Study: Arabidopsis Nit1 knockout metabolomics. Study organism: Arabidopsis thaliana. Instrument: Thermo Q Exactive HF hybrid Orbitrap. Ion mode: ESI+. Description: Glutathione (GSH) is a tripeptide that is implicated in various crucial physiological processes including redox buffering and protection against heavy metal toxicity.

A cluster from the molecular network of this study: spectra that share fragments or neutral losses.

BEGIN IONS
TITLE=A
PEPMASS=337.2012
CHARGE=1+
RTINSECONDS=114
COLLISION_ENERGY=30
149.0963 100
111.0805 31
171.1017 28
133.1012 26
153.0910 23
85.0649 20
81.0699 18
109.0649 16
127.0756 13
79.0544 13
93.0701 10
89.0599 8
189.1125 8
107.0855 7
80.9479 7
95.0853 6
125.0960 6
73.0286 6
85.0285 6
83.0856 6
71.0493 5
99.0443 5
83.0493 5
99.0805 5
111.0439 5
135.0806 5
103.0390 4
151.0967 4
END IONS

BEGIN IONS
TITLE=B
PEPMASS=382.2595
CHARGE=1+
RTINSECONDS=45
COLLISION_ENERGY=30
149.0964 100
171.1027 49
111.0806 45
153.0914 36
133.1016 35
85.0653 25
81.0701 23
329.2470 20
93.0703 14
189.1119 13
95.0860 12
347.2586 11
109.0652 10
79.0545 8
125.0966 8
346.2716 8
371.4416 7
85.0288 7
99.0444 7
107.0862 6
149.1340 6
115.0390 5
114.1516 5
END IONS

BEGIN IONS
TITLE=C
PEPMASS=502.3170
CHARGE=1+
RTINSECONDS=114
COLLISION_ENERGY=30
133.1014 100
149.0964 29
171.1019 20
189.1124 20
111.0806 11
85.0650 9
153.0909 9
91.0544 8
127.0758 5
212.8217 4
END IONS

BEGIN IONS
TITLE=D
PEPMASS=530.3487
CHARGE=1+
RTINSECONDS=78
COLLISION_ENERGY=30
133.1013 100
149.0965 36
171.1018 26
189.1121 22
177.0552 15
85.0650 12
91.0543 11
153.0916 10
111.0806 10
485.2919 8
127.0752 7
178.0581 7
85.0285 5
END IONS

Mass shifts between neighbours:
D - C: 28.0316 (+C2H4)
C - A: 165.1158 (+C10H15NO)
B - A: 45.0582 (+C2H7N)

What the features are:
C: C29H40O6, [M+NH4]+: CCCc1ccc(C2OC(C(O)CO)C3OC(c4ccc(CCC)cc4)OC(CCC)C3O2)cc1 or an isomer (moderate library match). (Benzenoids / Benzene and substituted derivatives)
D: Composition C31H48NO6+; not identified further. Likely class: Benzene and substituted derivatives.
A: Composition C19H29O5+; not identified further.
B: Fragments: 171.1027 C9H15O3+, 149.0964 C10H13O+, 111.0806 C7H11O+. Composition C21H36NO5+; not identified further.
